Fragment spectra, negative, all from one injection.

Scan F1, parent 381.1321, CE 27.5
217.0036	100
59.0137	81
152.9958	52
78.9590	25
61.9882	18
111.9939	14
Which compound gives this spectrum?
No annotation.

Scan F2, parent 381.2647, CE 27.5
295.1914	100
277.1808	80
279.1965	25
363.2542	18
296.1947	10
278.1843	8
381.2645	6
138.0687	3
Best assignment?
C22H37O5-; most likely C22H38O5 as [M-H]-. No structure assigned. Class: Fatty Acyls. (p = 0.99).
Peaks: m/z 277.1808 C17H25O3- (loss of C5H12O2) | m/z 279.1965 C17H27O3- (loss of C5H10O2) | m/z 295.1914 C17H27O4- (loss of C5H10O) | m/z 363.2542 C22H35O4- (loss of H2O) | m/z 381.2645 C22H37O5- (precursor)

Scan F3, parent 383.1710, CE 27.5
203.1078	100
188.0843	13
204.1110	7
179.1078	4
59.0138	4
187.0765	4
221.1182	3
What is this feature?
Ion formula probably C19H27O8-. (p = 0.51).
Peaks: m/z 188.0843 C12H12O2-• | m/z 203.1078 C13H15O2- (loss of C6H12O6)

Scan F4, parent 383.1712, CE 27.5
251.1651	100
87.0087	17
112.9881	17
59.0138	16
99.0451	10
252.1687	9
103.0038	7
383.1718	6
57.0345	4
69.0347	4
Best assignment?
C19H27O8-; most likely C19H28O8 as [M-H]-. No structure assigned. (p = 0.99).
Peaks: m/z 57.0345 C3H5O- | m/z 59.0138 C2H3O2- | m/z 87.0087 C3H3O3- | m/z 99.0451 C5H7O2- | m/z 103.0038 C3H3O4- | m/z 112.9881 C4HO4- | m/z 251.1651 C15H23O3- (loss of C4H4O5) | m/z 383.1718 C19H27O8- (precursor)

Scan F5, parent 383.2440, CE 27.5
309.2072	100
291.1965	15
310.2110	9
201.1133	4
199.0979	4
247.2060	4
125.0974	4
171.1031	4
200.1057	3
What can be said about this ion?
Composition C21H35O6-; not identified further. Class: Fatty Acyls. (p = 1.00).
Peaks: m/z 201.1133 C10H17O4- (loss of C11H18O2) | m/z 291.1965 C18H27O3- (loss of C3H8O3) | m/z 309.2072 C18H29O4- (loss of C3H6O2)

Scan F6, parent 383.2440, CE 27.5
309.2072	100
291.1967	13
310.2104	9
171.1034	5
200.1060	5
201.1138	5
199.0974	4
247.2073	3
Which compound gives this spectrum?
Composition C21H35O6-; not identified further. (p = 1.00).
Peaks: m/z 171.1034 C9H15O3- | m/z 199.0974 C10H15O4- (loss of C11H20O2) | m/z 201.1138 C10H17O4- (loss of C11H18O2) | m/z 291.1967 C18H27O3- (loss of C3H8O3) | m/z 309.2072 C18H29O4- (loss of C3H6O2)

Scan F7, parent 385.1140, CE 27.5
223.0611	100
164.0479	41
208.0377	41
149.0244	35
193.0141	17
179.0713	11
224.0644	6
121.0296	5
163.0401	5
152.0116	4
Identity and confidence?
C17H21O10-; most likely C17H22O10 as [M-H]-. No structure assigned. (p = 0.99).
Peaks: m/z 121.0296 C7H5O2- | m/z 149.0244 C8H5O3- | m/z 163.0401 C9H7O3- | m/z 164.0479 C9H8O3-• | m/z 179.0713 C10H11O3- | m/z 193.0141 C9H5O5- (loss of C8H16O5) | m/z 208.0377 C10H8O5-• | m/z 223.0611 C11H11O5- (loss of C6H10O5)
Structure candidates for C17H22O10 [M-H]-, most likely first: Sinapic acid O-glucoside, COc1cc(C=CC(=O)O)cc(OC)c1OC1OC(CO)C(O)C(O)C1O, p=49% | Sinapoylhexoside, COc1cc(C=CC(=O)OC2OC(CO)C(O)C(O)C2O)cc(OC)c1O, p=16% | not listed, p=35%

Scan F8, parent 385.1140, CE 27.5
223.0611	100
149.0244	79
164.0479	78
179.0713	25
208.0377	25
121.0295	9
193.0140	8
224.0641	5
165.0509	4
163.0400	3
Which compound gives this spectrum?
C17H21O10-; most likely C17H22O10 as [M-H]-. No structure assigned. (p = 0.99).
Peaks: m/z 121.0295 C7H5O2- | m/z 149.0244 C8H5O3- | m/z 164.0479 C9H8O3-• | m/z 179.0713 C10H11O3- | m/z 193.0140 C9H5O5- (loss of C8H16O5) | m/z 208.0377 C10H8O5-• | m/z 223.0611 C11H11O5- (loss of C6H10O5)
Structure candidates for C17H22O10 [M-H]-, most likely first: Sinapic acid O-glucoside, COc1cc(C=CC(=O)O)cc(OC)c1OC1OC(CO)C(O)C(O)C1O, p=49% | Sinapoylhexoside, COc1cc(C=CC(=O)OC2OC(CO)C(O)C(O)C2O)cc(OC)c1O, p=16% | not listed, p=35%

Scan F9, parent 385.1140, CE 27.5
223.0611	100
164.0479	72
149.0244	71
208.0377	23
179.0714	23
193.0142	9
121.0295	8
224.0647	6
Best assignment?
C17H21O10-; most likely C17H22O10 as [M-H]-. No structure assigned. (p = 0.99).
Peaks: m/z 121.0295 C7H5O2- | m/z 149.0244 C8H5O3- | m/z 164.0479 C9H8O3-• | m/z 179.0714 C10H11O3- | m/z 193.0142 C9H5O5- (loss of C8H16O5) | m/z 208.0377 C10H8O5-• | m/z 223.0611 C11H11O5- (loss of C6H10O5)
Structure candidates for C17H22O10 [M-H]-, most likely first: Sinapic acid O-glucoside, COc1cc(C=CC(=O)O)cc(OC)c1OC1OC(CO)C(O)C(O)C1O, p=49% | Sinapoylhexoside, COc1cc(C=CC(=O)OC2OC(CO)C(O)C(O)C2O)cc(OC)c1O, p=16% | not listed, p=35%

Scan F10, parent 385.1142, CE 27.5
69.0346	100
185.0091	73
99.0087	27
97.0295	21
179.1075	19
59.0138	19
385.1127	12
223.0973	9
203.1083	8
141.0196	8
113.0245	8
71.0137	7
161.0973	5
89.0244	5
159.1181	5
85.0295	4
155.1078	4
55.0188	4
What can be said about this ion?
C17H21O10-; most likely C17H22O10 as [M-H]-. No structure assigned. (p = 0.96).
Peaks: m/z 59.0138 C2H3O2- | m/z 69.0346 C4H5O- | m/z 71.0137 C3H3O2- | m/z 85.0295 C4H5O2- | m/z 89.0244 C3H5O3- | m/z 97.0295 C5H5O2- | m/z 99.0087 C4H3O3- | m/z 113.0245 C5H5O3- | m/z 141.0196 C6H5O4- | m/z 155.1078 C9H15O2- | m/z 159.1181 C12H15- | m/z 161.0973 C11H13O- | m/z 179.1075 C11H15O2- | m/z 185.0091 C7H5O6- | m/z 203.1083 C13H15O2- (loss of C4H6O8) | m/z 223.0973 C12H15O4- (loss of C5H6O6) | m/z 385.1127 C17H21O10- (precursor)

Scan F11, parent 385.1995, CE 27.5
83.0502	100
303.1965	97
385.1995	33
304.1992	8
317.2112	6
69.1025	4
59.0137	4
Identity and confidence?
No confident match or formula.

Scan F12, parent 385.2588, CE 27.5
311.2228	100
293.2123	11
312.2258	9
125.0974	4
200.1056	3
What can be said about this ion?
Composition C21H37O6-; not identified further. Class: Fatty Acyls. (p = 1.00).
Peaks: m/z 293.2123 C18H29O3- (loss of C3H8O3) | m/z 311.2228 C18H31O4- (loss of C3H6O2)

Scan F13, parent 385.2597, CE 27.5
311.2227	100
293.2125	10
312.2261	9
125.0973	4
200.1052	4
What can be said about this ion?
Composition C21H37O6-; not identified further. Class: Fatty Acyls. (p = 1.00).
Peaks: m/z 293.2125 C18H29O3- (loss of C3H8O3) | m/z 311.2227 C18H31O4- (loss of C3H6O2)

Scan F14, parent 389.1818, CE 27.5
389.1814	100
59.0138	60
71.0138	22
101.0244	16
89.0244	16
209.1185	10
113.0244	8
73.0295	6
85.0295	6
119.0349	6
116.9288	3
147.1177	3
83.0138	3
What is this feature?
Composition C18H29O9-; not identified further. Class: Fatty Acyls. (p = 1.00).
Peaks: m/z 59.0138 C2H3O2- | m/z 71.0138 C3H3O2- | m/z 73.0295 C3H5O2- | m/z 83.0138 C4H3O2- | m/z 85.0295 C4H5O2- | m/z 89.0244 C3H5O3- | m/z 101.0244 C4H5O3- | m/z 113.0244 C5H5O3- | m/z 119.0349 C4H7O4- | m/z 147.1177 C11H15- | m/z 209.1185 C12H17O3- (loss of C6H12O6) | m/z 389.1814 C18H29O9- (precursor)

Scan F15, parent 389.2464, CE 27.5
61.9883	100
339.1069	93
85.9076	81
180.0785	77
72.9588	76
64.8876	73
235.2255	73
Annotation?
Unassigned.

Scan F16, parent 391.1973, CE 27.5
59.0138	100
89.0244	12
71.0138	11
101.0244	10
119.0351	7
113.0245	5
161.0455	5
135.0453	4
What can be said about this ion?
Composition C18H31O9-; not identified further. Class: Fatty Acyls. (p = 1.00).
Peaks: m/z 59.0138 C2H3O2- | m/z 71.0138 C3H3O2- | m/z 89.0244 C3H5O3- | m/z 101.0244 C4H5O3- | m/z 113.0245 C5H5O3- | m/z 119.0351 C4H7O4- | m/z 161.0455 C6H9O5-

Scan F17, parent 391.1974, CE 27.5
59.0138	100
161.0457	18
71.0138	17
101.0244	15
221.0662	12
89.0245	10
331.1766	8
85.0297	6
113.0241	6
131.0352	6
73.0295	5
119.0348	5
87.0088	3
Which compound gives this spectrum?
Composition C18H31O9-; not identified further. Class: Fatty Acyls. (p = 1.00).
Peaks: m/z 59.0138 C2H3O2- | m/z 71.0138 C3H3O2- | m/z 73.0295 C3H5O2- | m/z 85.0297 C4H5O2- | m/z 89.0245 C3H5O3- | m/z 101.0244 C4H5O3- | m/z 113.0241 C5H5O3- | m/z 119.0348 C4H7O4- | m/z 131.0352 C5H7O4- | m/z 161.0457 C6H9O5- | m/z 221.0662 C8H13O7- (loss of C10H18O2) | m/z 331.1766 C16H27O7- (loss of C2H4O2)

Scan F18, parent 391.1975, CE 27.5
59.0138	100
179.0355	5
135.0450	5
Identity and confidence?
C18H31O9- fits the precursor and fragments; [M+CH3COO]- of C16H28O7. Structure not assigned.
Peaks: m/z 59.0138 C2H3O2- | m/z 135.0450 C8H7O2- | m/z 179.0355 C9H7O4-

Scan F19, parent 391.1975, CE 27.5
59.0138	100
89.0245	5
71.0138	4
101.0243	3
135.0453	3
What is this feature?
Composition C18H31O9-; not identified further. Class: Fatty Acyls. (p = 1.00).
Peaks: m/z 59.0138 C2H3O2- | m/z 71.0138 C3H3O2- | m/z 89.0245 C3H5O3-

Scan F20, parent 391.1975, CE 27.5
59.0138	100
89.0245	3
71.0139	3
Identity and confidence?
Composition C18H31O9-; not identified further. Class: Fatty Acyls. (p = 1.00).
Peaks: m/z 59.0138 C2H3O2-

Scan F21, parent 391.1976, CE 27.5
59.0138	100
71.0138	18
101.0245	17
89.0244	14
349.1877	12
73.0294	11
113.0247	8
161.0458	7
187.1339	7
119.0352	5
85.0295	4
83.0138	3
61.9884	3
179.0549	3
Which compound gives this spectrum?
C18H31O9-; most likely C18H32O9 as [M-H]-. No structure assigned. Class: Prenol lipids. (p = 0.96).
Peaks: m/z 59.0138 C2H3O2- | m/z 71.0138 C3H3O2- | m/z 73.0294 C3H5O2- | m/z 85.0295 C4H5O2- | m/z 89.0244 C3H5O3- | m/z 101.0245 C4H5O3- | m/z 113.0247 C5H5O3- | m/z 119.0352 C4H7O4- | m/z 161.0458 C6H9O5- | m/z 187.1339 C10H19O3- | m/z 349.1877 C16H29O8- (loss of C2H2O)

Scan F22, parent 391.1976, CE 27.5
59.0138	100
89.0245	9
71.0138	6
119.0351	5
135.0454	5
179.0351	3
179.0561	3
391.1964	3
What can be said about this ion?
Composition C18H31O9-; not identified further. Class: Fatty Acyls. (p = 1.00).
Peaks: m/z 59.0138 C2H3O2- | m/z 71.0138 C3H3O2- | m/z 89.0245 C3H5O3- | m/z 119.0351 C4H7O4- | m/z 135.0454 C8H7O2- | m/z 391.1964 C18H31O9- (precursor)

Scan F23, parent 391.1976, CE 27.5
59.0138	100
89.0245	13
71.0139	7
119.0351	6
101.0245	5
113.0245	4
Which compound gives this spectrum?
Composition C18H31O9-; not identified further. Class: Fatty Acyls. (p = 1.00).
Peaks: m/z 59.0138 C2H3O2- | m/z 71.0139 C3H3O2- | m/z 89.0245 C3H5O3- | m/z 101.0245 C4H5O3- | m/z 119.0351 C4H7O4-

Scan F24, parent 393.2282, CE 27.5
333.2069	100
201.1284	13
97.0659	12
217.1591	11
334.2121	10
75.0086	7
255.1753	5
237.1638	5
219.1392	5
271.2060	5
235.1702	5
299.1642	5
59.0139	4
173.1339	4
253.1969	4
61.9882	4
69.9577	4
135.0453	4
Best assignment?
Composition C22H33O6-; not identified further. (p = 0.99).
Peaks: m/z 59.0139 C2H3O2- | m/z 75.0086 C2H3O3- | m/z 97.0659 C6H9O- | m/z 173.1339 C13H17- | m/z 201.1284 C14H17O- (loss of C8H16O5) | m/z 219.1392 C14H19O2- (loss of C8H14O4) | m/z 235.1702 C15H23O2- (loss of C7H10O4) | m/z 253.1969 C19H25- (loss of C3H8O6) | m/z 255.1753 C18H23O- (loss of C4H10O5) | m/z 333.2069 C20H29O4- (loss of C2H4O2)

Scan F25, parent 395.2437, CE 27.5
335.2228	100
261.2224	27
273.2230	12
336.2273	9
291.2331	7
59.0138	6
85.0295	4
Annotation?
Composition C22H35O6-; not identified further. (p = 1.00).
Peaks: m/z 59.0138 C2H3O2- | m/z 85.0295 C4H5O2- | m/z 261.2224 C18H29O- (loss of C4H6O5) | m/z 273.2230 C19H29O- (loss of C3H6O5) | m/z 291.2331 C19H31O2- (loss of C3H4O4) | m/z 335.2228 C20H31O4- (loss of C2H4O2)

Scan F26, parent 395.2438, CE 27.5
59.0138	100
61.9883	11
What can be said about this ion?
Composition C22H35O6-; not identified further. (p = 0.97).
Peaks: m/z 59.0138 C2H3O2-

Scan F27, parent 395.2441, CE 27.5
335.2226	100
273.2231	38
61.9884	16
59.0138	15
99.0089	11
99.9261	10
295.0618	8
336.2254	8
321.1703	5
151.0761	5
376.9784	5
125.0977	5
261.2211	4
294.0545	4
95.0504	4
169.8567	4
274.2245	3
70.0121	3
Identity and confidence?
Composition C22H35O6-; not identified further. (p = 1.00).
Peaks: m/z 59.0138 C2H3O2- | m/z 99.0089 C4H3O3- | m/z 125.0977 C8H13O- | m/z 151.0761 C9H11O2- | m/z 273.2231 C19H29O- (loss of C3H6O5) | m/z 321.1703 C18H25O5- (loss of C4H10O) | m/z 335.2226 C20H31O4- (loss of C2H4O2)

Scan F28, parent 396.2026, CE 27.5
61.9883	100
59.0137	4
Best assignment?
Composition C20H30NO7-; not identified further. (p = 0.99).
Peaks: m/z 59.0137 C2H3O2-

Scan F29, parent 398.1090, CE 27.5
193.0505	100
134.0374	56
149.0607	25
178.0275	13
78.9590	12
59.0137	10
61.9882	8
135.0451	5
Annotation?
Unknown.

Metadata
Species named by the depositors: Sagittaria trifolia
Instrument: Q Exactive
Dataset: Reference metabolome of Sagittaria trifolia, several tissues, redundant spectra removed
